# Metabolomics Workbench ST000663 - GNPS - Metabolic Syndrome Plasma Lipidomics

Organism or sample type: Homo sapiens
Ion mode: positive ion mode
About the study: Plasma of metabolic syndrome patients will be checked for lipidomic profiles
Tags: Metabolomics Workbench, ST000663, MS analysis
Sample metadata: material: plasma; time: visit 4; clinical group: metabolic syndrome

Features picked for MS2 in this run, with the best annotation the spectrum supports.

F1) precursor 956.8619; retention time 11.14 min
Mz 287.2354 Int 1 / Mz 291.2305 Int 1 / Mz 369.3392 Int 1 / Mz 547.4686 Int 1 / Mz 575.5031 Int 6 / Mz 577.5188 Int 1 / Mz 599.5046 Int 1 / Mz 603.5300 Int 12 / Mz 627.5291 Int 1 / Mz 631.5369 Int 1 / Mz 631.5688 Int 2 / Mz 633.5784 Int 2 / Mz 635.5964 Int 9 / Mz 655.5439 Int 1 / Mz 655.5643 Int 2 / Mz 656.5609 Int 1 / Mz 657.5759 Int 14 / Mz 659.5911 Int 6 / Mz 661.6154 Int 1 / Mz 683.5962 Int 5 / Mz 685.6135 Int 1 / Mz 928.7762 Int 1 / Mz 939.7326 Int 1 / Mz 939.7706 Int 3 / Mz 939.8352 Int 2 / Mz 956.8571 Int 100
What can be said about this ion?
triacylglycerol; TG 58:4; C61H110O6; [M+NH4]+. Sum composition; the individual chains are not resolved.
Peaks:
  956.8571: C61H114NO6+ precursor
  939.8352: C61H111O6+ (NH3 lost)
  685.6135: C45H81O4+
  683.5962: C45H79O4+
  661.6154: C43H81O4+
  656.5609: C42H74NO4+
  655.5643: C43H75O4+
  635.5964: C41H79O4+
  633.5784: C41H77O4+
  631.5688: C41H75O4+
  599.5046: C39H67O4+
  577.5188: C37H69O4+
  575.5031: C37H67O4+
  547.4686: C35H63O4+
  291.2305: C19H31O2+
  287.2354: C20H31O+

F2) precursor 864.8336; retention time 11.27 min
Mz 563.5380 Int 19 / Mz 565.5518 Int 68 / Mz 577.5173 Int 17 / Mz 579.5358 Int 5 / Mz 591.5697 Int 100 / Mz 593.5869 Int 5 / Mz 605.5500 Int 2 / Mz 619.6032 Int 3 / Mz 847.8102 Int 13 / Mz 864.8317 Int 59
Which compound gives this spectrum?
Best ion formula, uncertain: C55H110NO5+.
Peaks:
  864.8317: C55H110NO5+ precursor
  847.8102: C55H107O5+ (NH3 lost)
  593.5869: C39H77O3+
  591.5697: C39H75O3+
  579.5358: C37H71O4+
  565.5518: C37H73O3+
  563.5380: C37H71O3+

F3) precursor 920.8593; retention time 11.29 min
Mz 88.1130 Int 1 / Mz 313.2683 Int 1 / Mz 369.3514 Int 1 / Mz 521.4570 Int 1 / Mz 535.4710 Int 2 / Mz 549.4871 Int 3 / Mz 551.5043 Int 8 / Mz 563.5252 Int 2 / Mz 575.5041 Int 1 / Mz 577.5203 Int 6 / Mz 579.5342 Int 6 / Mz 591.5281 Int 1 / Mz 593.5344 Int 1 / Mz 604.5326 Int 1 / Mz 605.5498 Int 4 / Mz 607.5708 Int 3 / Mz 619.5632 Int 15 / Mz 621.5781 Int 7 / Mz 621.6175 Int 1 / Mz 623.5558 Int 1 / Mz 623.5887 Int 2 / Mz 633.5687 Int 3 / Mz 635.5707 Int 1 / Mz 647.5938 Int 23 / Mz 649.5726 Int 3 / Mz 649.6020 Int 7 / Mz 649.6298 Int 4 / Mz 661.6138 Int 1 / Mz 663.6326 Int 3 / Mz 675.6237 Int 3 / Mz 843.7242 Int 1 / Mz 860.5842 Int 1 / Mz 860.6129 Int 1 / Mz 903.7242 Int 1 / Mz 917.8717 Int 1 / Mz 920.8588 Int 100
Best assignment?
Ion formula C58H114NO6+; adduct and structure open.
Peaks:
  920.8588: C58H114NO6+ precursor
  675.6237: C44H83O4+
  663.6326: C43H83O4+
  661.6138: C43H81O4+
  649.5726: C41H77O5+
  647.5938: C42H79O4+
  633.5687: C40H75NO4+•
  621.5781: C40H77O4+
  619.5632: C40H75O4+
  605.5498: C39H73O4+
  579.5342: C37H71O4+
  577.5203: C37H69O4+
  551.5043: C35H67O4+
  549.4871: C35H65O4+
  535.4710: C34H63O4+
  521.4570: C33H61O4+
  369.3514: C27H45+

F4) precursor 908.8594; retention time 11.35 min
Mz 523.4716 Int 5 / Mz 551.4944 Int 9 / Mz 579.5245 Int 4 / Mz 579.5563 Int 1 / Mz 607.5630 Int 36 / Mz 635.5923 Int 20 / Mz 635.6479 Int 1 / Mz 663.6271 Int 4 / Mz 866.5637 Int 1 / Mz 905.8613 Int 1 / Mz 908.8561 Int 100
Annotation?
Formula only (level 4): ion C57H114NO6+; adduct uncertain.
Peaks:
  908.8561: C57H114NO6+ precursor
  663.6271: C43H83O4+
  607.5630: C39H75O4+
  523.4716: C33H63O4+

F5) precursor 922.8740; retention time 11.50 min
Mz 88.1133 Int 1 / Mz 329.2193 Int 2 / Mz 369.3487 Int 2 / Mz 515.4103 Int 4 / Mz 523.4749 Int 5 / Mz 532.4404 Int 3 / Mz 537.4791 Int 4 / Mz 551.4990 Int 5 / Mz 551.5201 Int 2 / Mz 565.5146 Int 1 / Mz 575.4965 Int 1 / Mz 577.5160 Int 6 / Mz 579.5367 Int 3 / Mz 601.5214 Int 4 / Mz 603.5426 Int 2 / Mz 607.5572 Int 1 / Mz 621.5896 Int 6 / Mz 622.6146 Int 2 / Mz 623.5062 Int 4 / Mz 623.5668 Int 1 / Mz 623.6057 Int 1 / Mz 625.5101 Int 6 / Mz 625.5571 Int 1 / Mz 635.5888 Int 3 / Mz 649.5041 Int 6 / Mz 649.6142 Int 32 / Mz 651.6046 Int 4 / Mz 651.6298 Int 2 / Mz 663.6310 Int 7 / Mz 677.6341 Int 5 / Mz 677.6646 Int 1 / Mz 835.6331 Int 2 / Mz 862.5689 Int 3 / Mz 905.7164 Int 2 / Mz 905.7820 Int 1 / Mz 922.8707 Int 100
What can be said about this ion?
triacylglycerol; TG 55:0; C58H112O6; [M+NH4]+. Sum composition; the individual chains are not resolved.
Peaks:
  922.8707: C58H116NO6+ precursor
  663.6310: C43H83O4+
  651.6298: C42H83O4+
  649.6142: C42H81O4+
  622.6146: C40H80NO3+
  579.5367: C37H71O4+
  523.4749: C33H63O4+

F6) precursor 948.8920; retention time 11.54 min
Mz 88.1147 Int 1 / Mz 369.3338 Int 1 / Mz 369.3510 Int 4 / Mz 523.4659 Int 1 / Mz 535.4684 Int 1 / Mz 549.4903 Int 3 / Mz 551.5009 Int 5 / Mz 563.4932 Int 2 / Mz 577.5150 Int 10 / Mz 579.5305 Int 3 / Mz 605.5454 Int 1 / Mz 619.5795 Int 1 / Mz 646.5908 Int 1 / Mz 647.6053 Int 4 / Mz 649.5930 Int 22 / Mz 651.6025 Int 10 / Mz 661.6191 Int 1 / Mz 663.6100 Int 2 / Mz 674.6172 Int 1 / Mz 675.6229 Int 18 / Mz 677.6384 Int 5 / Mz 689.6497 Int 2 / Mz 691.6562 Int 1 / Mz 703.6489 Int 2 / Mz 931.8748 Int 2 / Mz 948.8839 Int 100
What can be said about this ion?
[M+NH4]+ of TG 57:1, C60H114O6 (rule-based lipid annotation). Sum composition; the individual chains are not resolved.
Peaks:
  931.8748: C60H115O6+ (NH3 lost)
  579.5305: C37H71O4+
  577.5150: C37H69O4+
  563.4932: C35H65NO4+•
  551.5009: C35H67O4+
  549.4903: C35H65O4+
  535.4684: C34H63O4+
  369.3510: C27H45+

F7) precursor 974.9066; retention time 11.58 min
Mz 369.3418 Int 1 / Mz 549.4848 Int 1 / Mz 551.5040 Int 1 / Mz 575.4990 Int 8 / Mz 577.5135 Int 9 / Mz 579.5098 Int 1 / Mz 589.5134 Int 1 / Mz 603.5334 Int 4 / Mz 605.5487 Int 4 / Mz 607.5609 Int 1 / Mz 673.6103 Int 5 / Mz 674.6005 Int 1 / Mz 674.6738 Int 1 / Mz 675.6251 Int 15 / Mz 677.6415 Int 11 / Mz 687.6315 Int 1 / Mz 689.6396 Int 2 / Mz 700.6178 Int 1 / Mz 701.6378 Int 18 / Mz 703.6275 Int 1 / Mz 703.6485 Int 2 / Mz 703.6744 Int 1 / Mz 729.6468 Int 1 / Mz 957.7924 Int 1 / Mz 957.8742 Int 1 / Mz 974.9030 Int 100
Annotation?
Level 3: TG 59:2 | C62H116O6 | [M+NH4]+. Sum composition; the individual chains are not resolved.
Peaks:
  974.9030: C62H120NO6+ precursor
  703.6485: C45H85NO4+•
  689.6396: C45H85O4+
  677.6415: C44H85O4+
  675.6251: C44H83O4+
  673.6103: C44H81O4+
  605.5487: C39H73O4+
  603.5334: C39H71O4+
  551.5040: C35H67O4+
  549.4848: C35H65O4+

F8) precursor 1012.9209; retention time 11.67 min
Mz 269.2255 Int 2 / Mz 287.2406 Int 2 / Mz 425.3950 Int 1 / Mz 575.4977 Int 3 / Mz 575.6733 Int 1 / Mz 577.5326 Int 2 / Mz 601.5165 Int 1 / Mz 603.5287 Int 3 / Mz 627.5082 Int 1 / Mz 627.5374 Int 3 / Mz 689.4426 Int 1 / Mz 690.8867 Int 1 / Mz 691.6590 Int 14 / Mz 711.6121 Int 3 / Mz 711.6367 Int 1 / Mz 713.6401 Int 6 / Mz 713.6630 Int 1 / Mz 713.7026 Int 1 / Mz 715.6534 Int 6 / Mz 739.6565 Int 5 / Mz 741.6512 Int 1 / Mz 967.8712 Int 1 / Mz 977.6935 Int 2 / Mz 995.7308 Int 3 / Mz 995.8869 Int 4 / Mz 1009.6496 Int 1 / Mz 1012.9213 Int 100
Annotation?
Ion formula C65H122NO6+; adduct and structure open.
Peaks:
  1012.9213: C65H122NO6+ precursor
  967.8712: C63H115O6+ (C2H7N lost)
  739.6565: C49H87O4+
  713.7026: C45H93O5+
  713.6630: C44H89O6+
  713.6401: C47H85O4+
  711.6121: C46H81NO4+•
  691.6590: C45H87O4+
  627.5374: C41H71O4+
  601.5165: C39H69O4+
  269.2255: C20H29+

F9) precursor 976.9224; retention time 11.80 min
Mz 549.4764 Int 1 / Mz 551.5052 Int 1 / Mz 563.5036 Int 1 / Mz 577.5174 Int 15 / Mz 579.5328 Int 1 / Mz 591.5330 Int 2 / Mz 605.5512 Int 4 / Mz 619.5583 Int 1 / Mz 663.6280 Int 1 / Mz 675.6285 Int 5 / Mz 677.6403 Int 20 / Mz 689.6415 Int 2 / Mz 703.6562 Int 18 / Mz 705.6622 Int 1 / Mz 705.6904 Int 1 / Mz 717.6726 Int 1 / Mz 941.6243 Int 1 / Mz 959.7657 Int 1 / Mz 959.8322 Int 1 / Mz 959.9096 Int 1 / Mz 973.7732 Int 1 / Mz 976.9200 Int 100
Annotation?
Level 3: TG 59:1 | C62H118O6 | [M+NH4]+.
Peaks:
  976.9200: C62H122NO6+ precursor
  703.6562: C46H87O4+
  689.6415: C45H85O4+
  677.6403: C44H85O4+
  675.6285: C44H83O4+
  605.5512: C39H73O4+
  591.5330: C38H71O4+
  577.5174: C37H69O4+
  563.5036: C36H67O4+
